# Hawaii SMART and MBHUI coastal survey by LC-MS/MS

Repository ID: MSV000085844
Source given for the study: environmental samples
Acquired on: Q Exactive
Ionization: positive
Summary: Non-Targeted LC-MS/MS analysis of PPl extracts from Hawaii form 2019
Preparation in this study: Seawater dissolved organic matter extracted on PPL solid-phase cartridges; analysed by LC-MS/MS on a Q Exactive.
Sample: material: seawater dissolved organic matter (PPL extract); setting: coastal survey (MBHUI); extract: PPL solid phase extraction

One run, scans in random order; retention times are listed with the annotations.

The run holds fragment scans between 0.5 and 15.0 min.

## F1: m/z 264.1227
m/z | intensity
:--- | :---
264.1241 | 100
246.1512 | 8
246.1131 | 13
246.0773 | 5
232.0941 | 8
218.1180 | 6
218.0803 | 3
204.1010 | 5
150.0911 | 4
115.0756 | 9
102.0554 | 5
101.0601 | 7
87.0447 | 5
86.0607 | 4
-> The ion is C14H18NO4+. Retention time: 3.1 min.
Assigned peaks: 86.0607: C4H8NO+; 87.0447: C4H7O2+; 101.0601: C5H9O2+; 102.0554: C4H8NO2+; 115.0756: C6H11O2+; 150.0911: C9H12NO+; 218.1180: C13H16NO2+; 246.1131: C14H16NO3+; 264.1241: C14H18NO4+ precursor

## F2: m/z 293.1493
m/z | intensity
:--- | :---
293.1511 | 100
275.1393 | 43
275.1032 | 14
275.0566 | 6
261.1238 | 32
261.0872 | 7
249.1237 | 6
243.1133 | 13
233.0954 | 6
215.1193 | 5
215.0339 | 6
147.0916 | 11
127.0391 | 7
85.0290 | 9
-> The ion is C15H21N2O4+. Retention time: 3.3 min.
Assigned peaks: 85.0290: C4H5O2+; 127.0391: C6H7O3+; 147.0916: C9H11N2+; 215.1193: C13H15N2O+; 243.1133: C14H15N2O2+; 249.1237: C13H17N2O3+; 261.1238: C14H17N2O3+; 275.1393: C15H19N2O3+; 293.1511: C15H21N2O4+ precursor

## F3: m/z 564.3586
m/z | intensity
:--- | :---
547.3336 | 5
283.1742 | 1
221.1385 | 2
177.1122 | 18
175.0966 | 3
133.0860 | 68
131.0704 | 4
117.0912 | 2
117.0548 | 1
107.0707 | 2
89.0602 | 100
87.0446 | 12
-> [M+NH4]+, C24H50O13, OCCOCCOCCOCCOCCOCCOCCOCCOCCOCCOCCOCCO, dodecaethylene glycol [level 2]. Belongs to Organooxygen compounds. Retention time: 4.1 min.
Assigned peaks: 87.0446: C4H7O2+; 89.0602: C4H9O2+ (piece *CCOCCO); 117.0912: C6H13O2+; 131.0704: C6H11O3+; 133.0860: C6H13O3+ (piece *CCOCCOCCO); 175.0966: C8H15O4+; 177.1122: C8H17O4+ (piece *CCOCCOCCOCCO); 221.1385: C10H21O5+ (piece *CCOCCOCCOCCOCCO); 547.3336: C24H51O13+

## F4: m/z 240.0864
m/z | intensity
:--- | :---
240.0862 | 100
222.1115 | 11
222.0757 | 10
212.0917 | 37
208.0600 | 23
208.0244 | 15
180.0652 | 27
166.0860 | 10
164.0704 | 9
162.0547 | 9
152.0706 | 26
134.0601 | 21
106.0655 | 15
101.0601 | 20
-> The ion is C11H14NO5+. Retention time: 3.1 min.
Assigned peaks: 101.0601: C5H9O2+; 106.0655: C7H8N+; 134.0601: C8H8NO+; 152.0706: C8H10NO2+; 162.0547: C9H8NO2+; 164.0704: C9H10NO2+; 166.0860: C9H12NO2+; 180.0652: C9H10NO3+; 212.0917: C10H14NO4+; 240.0862: C11H14NO5+ precursor

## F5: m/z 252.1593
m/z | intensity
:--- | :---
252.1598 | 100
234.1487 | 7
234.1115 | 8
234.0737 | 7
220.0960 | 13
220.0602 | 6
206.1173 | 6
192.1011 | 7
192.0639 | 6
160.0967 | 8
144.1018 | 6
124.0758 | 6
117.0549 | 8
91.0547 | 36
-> The ion is C14H22NO3+. Retention time: 3.3 min.
Assigned peaks: 91.0547: C7H7+; 117.0549: C5H9O3+; 124.0758: C7H10NO+; 144.1018: C7H14NO2+; 160.0967: C7H14NO3+; 206.1173: C12H16NO2+; 234.1487: C14H20NO2+; 252.1598: C14H22NO3+ precursor

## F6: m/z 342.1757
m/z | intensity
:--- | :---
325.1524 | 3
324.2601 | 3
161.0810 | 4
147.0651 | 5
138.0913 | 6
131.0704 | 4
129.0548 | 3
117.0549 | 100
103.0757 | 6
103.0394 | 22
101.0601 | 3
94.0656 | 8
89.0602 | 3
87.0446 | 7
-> Ion C13H28NO9+, likely [M+NH4]+ of C13H24O9; structure open. Likely class: Carboxylic acids and derivatives. Retention time: 3.7 min.
Possible structures for C13H24O9 [M+NH4]+ (probability): 48% COC(=O)COCCOCCOCCOCCOCC(=O)O; 52% something else
Assigned peaks: 87.0446: C4H7O2+; 103.0394: C4H7O3+; 103.0757: C5H11O2+; 117.0549: C5H9O3+; 131.0704: C6H11O3+; 147.0651: C6H11O4+; 161.0810: C7H13O4+

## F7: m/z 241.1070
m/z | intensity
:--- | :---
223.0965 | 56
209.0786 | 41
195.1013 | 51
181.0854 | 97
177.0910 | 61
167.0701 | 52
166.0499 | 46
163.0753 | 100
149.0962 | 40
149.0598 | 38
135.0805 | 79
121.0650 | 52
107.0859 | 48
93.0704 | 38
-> The ion is C12H17O5+. Retention time: 3.7 min.
Assigned peaks: 93.0704: C7H9+; 107.0859: C8H11+; 121.0650: C8H9O+; 135.0805: C9H11O+; 149.0598: C9H9O2+; 149.0962: C10H13O+; 163.0753: C10H11O2+; 167.0701: C9H11O3+; 177.0910: C11H13O2+; 195.1013: C11H15O3+; 223.0965: C12H15O4+

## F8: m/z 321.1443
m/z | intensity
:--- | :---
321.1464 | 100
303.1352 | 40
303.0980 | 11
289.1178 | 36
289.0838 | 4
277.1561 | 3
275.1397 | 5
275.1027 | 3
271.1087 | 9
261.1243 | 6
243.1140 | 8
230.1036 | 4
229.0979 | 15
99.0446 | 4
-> The ion is C16H21N2O5+. Retention time: 2.9 min.
Assigned peaks: 99.0446: C5H7O2+; 229.0979: C13H13N2O2+; 243.1140: C14H15N2O2+; 261.1243: C14H17N2O3+; 271.1087: C15H15N2O3+; 275.1027: C14H15N2O4+; 275.1397: C15H19N2O3+; 277.1561: C15H21N2O3+; 303.1352: C16H19N2O4+; 321.1464: C16H21N2O5+ precursor

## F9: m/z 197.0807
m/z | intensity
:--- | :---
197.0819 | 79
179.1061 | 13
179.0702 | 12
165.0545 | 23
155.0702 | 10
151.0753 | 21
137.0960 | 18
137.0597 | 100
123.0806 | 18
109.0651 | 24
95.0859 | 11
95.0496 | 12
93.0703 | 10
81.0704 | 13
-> The ion is C10H13O4+. Retention time: 4.0 min.
Assigned peaks: 81.0704: C6H9+; 93.0703: C7H9+; 95.0496: C6H7O+; 95.0859: C7H11+; 109.0651: C7H9O+; 123.0806: C8H11O+; 137.0597: C8H9O2+; 151.0753: C9H11O2+; 155.0702: C8H11O3+; 165.0545: C9H9O3+; 179.0702: C10H11O3+; 197.0819: C10H13O4+ precursor

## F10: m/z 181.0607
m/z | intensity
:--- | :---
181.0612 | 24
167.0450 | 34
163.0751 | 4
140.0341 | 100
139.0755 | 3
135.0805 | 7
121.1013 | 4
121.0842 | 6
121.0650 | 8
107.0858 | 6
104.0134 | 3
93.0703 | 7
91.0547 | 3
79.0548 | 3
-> The ion is C8H9N2O3+. Likely class: Pyridines and derivatives. Retention time: 3.4 min.
Assigned peaks: 93.0703: C7H9+; 140.0341: C6H6NO3+; 167.0450: C7H7N2O3+; 181.0612: C8H9N2O3+ precursor

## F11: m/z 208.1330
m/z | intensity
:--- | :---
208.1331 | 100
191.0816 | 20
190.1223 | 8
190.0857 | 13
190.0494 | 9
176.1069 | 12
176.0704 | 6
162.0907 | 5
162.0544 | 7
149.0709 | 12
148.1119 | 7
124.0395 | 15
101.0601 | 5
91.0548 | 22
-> The ion is C12H18NO2+. Retention time: 2.8 min.
Assigned peaks: 91.0548: C7H7+; 101.0601: C5H9O2+; 124.0395: C6H6NO2+; 148.1119: C10H14N+; 176.1069: C11H14NO+; 190.1223: C12H16NO+; 208.1331: C12H18NO2+ precursor

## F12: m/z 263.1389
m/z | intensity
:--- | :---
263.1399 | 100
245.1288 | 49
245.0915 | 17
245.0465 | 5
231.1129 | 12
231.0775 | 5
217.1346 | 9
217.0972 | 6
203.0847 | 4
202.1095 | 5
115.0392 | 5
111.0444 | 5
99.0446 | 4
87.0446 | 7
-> The ion is C14H19N2O3+. Retention time: 2.8 min.
Assigned peaks: 87.0446: C4H7O2+; 99.0446: C5H7O2+; 111.0444: C6H7O2+; 115.0392: C5H7O3+; 217.0972: C12H13N2O2+; 217.1346: C13H17N2O+; 231.1129: C13H15N2O2+; 245.1288: C14H17N2O2+; 263.1399: C14H19N2O3+ precursor

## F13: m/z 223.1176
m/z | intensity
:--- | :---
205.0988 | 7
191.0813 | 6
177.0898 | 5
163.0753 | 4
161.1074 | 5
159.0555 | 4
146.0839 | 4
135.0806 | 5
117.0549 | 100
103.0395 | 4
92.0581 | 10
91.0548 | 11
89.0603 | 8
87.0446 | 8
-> Ion C9H19O6+, likely [M+H]+ of C9H18O6; structure open. Retention time: 2.9 min.
Assigned peaks: 87.0446: C4H7O2+; 89.0603: C4H9O2+; 91.0548: C7H7+; 103.0395: C4H7O3+; 117.0549: C5H9O3+

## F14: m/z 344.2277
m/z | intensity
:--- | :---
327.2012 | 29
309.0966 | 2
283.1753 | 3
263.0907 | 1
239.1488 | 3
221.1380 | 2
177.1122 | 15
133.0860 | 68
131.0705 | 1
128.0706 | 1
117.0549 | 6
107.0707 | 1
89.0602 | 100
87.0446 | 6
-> [M+NH4]+ of C14H30O8: heptaethylene glycol, OCCOCCOCCOCCOCCOCCOCCO. Likely class: Organooxygen compounds. Retention time: 3.2 min.
Possible structures for C14H30O8 [M+NH4]+ (probability): 96% heptaethylene glycol, OCCOCCOCCOCCOCCOCCOCCO; 4% something else
Assigned peaks: 87.0446: C4H7O2+; 89.0602: C4H9O2+ (piece *CCOCCO); 117.0549: C5H9O3+; 133.0860: C6H13O3+ (piece *CCOCCOCCO); 177.1122: C8H17O4+ (piece *CCOCCOCCOCCO)

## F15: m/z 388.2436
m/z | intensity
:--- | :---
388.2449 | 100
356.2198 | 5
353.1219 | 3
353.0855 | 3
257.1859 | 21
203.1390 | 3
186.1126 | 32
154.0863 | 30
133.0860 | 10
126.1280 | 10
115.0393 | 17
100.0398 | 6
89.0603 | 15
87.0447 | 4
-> The ion is C18H34N3O6+. Likely class: Carboxylic acids and derivatives. Retention time: 2.7 min.
Assigned peaks: 87.0447: C4H7O2+; 89.0603: C4H9O2+; 100.0398: C4H6NO2+; 115.0393: C5H7O3+; 126.1280: C8H16N+; 133.0860: C6H13O3+; 154.0863: C8H12NO2+; 186.1126: C9H16NO3+; 203.1390: C9H19N2O3+; 257.1859: C13H25N2O3+; 356.2198: C17H30N3O5+; 388.2449: C18H34N3O6+ precursor

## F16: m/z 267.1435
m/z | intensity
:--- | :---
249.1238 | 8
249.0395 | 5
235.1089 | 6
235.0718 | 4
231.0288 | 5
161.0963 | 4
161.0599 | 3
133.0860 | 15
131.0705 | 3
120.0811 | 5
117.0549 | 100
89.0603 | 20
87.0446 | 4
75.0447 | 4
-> Ion C11H23O7+, likely [M+H]+ of C11H22O7; structure open. Likely class: Carboxylic acids and derivatives. Retention time: 3.2 min.
Possible structures for C11H22O7 [M+H]+ (probability): 22% COC(=O)COCCOCCOCCOCCO; 78% something else
Assigned peaks: 87.0446: C4H7O2+; 89.0603: C4H9O2+; 117.0549: C5H9O3+; 133.0860: C6H13O3+

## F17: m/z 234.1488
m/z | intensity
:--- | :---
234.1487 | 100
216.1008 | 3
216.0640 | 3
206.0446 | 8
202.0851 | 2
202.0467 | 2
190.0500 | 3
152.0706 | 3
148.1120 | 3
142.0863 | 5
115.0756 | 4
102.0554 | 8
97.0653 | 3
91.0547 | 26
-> The ion is C14H20NO2+. Retention time: 3.7 min.
Assigned peaks: 91.0547: C7H7+; 97.0653: C6H9O+; 102.0554: C4H8NO2+; 115.0756: C6H11O2+; 142.0863: C7H12NO2+; 148.1120: C10H14N+; 152.0706: C8H10NO2+; 234.1487: C14H20NO2+ precursor

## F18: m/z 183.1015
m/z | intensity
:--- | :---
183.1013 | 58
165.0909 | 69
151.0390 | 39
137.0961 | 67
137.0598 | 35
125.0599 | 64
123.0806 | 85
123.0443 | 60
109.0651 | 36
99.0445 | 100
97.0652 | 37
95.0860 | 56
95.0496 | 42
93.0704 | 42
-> The ion is C10H15O3+. Retention time: 3.0 min.
Assigned peaks: 93.0704: C7H9+; 95.0496: C6H7O+; 95.0860: C7H11+; 97.0652: C6H9O+; 99.0445: C5H7O2+; 109.0651: C7H9O+; 123.0443: C7H7O2+; 123.0806: C8H11O+; 125.0599: C7H9O2+; 137.0598: C8H9O2+; 137.0961: C9H13O+; 165.0909: C10H13O2+; 183.1013: C10H15O3+ precursor

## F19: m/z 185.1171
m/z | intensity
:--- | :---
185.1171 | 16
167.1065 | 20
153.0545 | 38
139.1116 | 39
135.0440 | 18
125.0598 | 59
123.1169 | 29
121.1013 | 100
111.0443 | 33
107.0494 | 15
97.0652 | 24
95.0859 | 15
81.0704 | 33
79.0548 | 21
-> Ion C10H17O3+, likely [M+H]+ of C10H16O3; structure open. Retention time: 3.9 min.
Assigned peaks: 79.0548: C6H7+; 81.0704: C6H9+; 95.0859: C7H11+; 97.0652: C6H9O+; 107.0494: C7H7O+; 111.0443: C6H7O2+; 121.1013: C9H13+; 123.1169: C9H15+; 125.0598: C7H9O2+; 139.1116: C9H15O+; 167.1065: C10H15O2+; 185.1171: C10H17O3+ precursor

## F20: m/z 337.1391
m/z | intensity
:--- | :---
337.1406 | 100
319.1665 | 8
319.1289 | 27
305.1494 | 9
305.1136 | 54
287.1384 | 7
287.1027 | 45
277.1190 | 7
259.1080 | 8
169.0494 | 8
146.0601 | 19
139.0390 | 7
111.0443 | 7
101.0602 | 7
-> Ion C16H21N2O6+, likely [M+H]+ of C16H20N2O6; structure open. Retention time: 3.0 min.
Assigned peaks: 101.0602: C5H9O2+; 111.0443: C6H7O2+; 139.0390: C7H7O3+; 146.0601: C9H8NO+; 169.0494: C8H9O4+; 259.1080: C14H15N2O3+; 277.1190: C14H17N2O4+; 287.1027: C15H15N2O4+; 305.1136: C15H17N2O5+; 319.1289: C16H19N2O5+; 337.1406: C16H21N2O6+ precursor

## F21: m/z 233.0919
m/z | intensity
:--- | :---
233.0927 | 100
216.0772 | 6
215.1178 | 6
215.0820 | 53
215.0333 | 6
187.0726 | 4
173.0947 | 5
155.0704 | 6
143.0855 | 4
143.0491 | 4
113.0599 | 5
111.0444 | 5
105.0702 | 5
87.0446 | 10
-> Ion C12H13N2O3+, likely [M+H]+ of C12H12N2O3; structure open. Retention time: 3.4 min.
Possible structures for C12H12N2O3 [M+H]+ (probability): 32% nalidixic acid, CCn1cc(C(=O)O)c(=O)c2ccc(C)nc21; 68% something else
Assigned peaks: 87.0446: C4H7O2+; 105.0702: C8H9+; 111.0444: C6H7O2+; 113.0599: C6H9O2+; 143.0491: C10H7O+; 143.0855: C11H11+; 155.0704: C8H11O3+; 215.0820: C12H11N2O2+; 233.0927: C12H13N2O3+ precursor

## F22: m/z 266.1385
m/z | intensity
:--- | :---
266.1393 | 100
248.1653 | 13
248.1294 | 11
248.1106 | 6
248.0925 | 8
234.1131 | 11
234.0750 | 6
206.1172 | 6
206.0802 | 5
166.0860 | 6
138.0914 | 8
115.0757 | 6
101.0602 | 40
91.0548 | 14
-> The ion is C14H20NO4+. Retention time: 2.6 min.
Assigned peaks: 91.0548: C7H7+; 101.0602: C5H9O2+; 115.0757: C6H11O2+; 138.0914: C8H12NO+; 166.0860: C9H12NO2+; 234.1131: C13H16NO3+; 248.1294: C14H18NO3+; 266.1393: C14H20NO4+ precursor

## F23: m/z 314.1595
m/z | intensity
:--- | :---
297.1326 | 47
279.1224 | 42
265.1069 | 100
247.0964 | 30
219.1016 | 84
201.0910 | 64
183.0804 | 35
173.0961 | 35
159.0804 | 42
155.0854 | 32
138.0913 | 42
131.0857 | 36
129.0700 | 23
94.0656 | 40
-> The ion is C15H24NO6+. Retention time: 3.5 min.
Assigned peaks: 129.0700: C10H9+; 131.0857: C10H11+; 155.0854: C12H11+; 159.0804: C11H11O+; 173.0961: C12H13O+; 183.0804: C13H11O+; 201.0910: C13H13O2+; 219.1016: C13H15O3+; 247.0964: C14H15O4+; 265.1069: C14H17O5+

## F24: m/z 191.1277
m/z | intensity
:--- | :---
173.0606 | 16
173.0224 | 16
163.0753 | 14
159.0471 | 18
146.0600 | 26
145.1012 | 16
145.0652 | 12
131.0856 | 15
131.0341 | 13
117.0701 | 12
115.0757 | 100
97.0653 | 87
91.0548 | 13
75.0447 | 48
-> The ion is C9H19O4+. Another ion of the same compound would help confirm this. Retention time: 3.1 min.
Assigned peaks: 75.0447: C3H7O2+; 91.0548: C7H7+; 97.0653: C6H9O+; 115.0757: C6H11O2+

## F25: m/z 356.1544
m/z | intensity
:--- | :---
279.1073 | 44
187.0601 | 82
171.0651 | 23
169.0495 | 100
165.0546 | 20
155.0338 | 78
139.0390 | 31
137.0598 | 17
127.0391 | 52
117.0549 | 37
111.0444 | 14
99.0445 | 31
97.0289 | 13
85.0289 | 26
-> Ion C13H26NO10+, likely [M+NH4]+ of C13H22O10; structure open. Retention time: 4.0 min.
Assigned peaks: 85.0289: C4H5O2+; 97.0289: C5H5O2+; 99.0445: C5H7O2+; 111.0444: C6H7O2+; 117.0549: C5H9O3+; 127.0391: C6H7O3+; 137.0598: C8H9O2+; 139.0390: C7H7O3+; 155.0338: C7H7O4+; 165.0546: C9H9O3+; 169.0495: C8H9O4+; 171.0651: C8H11O4+; 187.0601: C8H11O5+

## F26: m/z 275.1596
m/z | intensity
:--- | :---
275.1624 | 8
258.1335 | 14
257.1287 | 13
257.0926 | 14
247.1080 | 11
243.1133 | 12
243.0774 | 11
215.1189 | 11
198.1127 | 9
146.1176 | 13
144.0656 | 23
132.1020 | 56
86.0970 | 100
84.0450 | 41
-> Ion C12H23N2O5+, likely [M+H]+ of C12H22N2O5; structure open. Likely class: Carboxylic acids and derivatives. Retention time: 3.5 min.
Possible structures for C12H22N2O5 [M+H]+ (probability): 8% COC(=O)C(N)CCC(=O)NC(CC(C)C)C(=O)O (in silico); 3% CCC(C)C(NC(=O)CCC(N)C(=O)OC)C(=O)O (in silico); 89% something else
Assigned peaks: 84.0450: C4H6NO+; 86.0970: C5H12N+; 132.1020: C6H14NO2+; 144.0656: C6H10NO3+; 146.1176: C7H16NO2+; 198.1127: C10H16NO3+; 258.1335: C12H20NO5+; 275.1624: C12H23N2O5+ precursor

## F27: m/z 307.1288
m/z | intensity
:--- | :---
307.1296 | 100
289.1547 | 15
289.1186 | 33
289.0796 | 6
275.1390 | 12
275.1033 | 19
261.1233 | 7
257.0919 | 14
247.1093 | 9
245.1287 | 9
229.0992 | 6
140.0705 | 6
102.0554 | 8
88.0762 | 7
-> The ion is C15H19N2O5+. Retention time: 3.0 min.
Assigned peaks: 88.0762: C4H10NO+; 102.0554: C4H8NO2+; 140.0705: C7H10NO2+; 245.1287: C14H17N2O2+; 247.1093: C13H15N2O3+; 261.1233: C14H17N2O3+; 275.1033: C14H15N2O4+; 289.1186: C15H17N2O4+; 307.1296: C15H19N2O5+ precursor

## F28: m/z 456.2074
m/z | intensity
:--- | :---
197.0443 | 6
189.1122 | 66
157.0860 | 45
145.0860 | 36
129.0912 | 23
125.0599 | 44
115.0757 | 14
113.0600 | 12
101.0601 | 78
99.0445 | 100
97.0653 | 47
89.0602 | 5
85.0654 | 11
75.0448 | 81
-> Tentative composition C18H34NO12+. Retention time: 3.8 min.
Assigned peaks: 75.0448: C3H7O2+; 85.0654: C5H9O+; 89.0602: C4H9O2+; 97.0653: C6H9O+; 99.0445: C5H7O2+; 101.0601: C5H9O2+; 113.0600: C6H9O2+; 115.0757: C6H11O2+; 125.0599: C7H9O2+; 129.0912: C7H13O2+; 145.0860: C7H13O3+; 157.0860: C8H13O3+; 189.1122: C9H17O4+; 197.0443: C9H9O5+

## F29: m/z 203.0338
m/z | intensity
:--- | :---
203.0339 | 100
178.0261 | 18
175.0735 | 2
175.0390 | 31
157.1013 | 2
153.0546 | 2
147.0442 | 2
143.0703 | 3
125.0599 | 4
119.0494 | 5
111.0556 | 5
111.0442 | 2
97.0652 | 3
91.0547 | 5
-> The ion is C11H7O4+. Retention time: 3.7 min.
Assigned peaks: 119.0494: C8H7O+; 147.0442: C9H7O2+; 175.0390: C10H7O3+; 178.0261: C9H6O4+•; 203.0339: C11H7O4+ precursor

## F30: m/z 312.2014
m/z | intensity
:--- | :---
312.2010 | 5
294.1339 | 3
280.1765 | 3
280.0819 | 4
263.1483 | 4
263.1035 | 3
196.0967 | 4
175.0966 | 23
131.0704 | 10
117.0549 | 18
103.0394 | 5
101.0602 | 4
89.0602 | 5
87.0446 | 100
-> Ion C13H30NO7+, likely [M+NH4]+ of C13H26O7; structure open. Retention time: 3.8 min.
Possible structures for C13H26O7 [M+NH4]+ (probability): 6% 2-methoxy-1,4,7,10,13,16-hexaoxacyclooctadecane, COC1COCCOCCOCCOCCOCCO1; 5% COCCOCCOCCOCCOCCC(=O)OC; 3% COCCOCCOCCOCCOCCOC(C)=O; 86% something else
Assigned peaks: 87.0446: C4H7O2+; 89.0602: C4H9O2+; 103.0394: C4H7O3+; 117.0549: C5H9O3+; 131.0704: C6H11O3+; 312.2010: C13H30NO7+ precursor
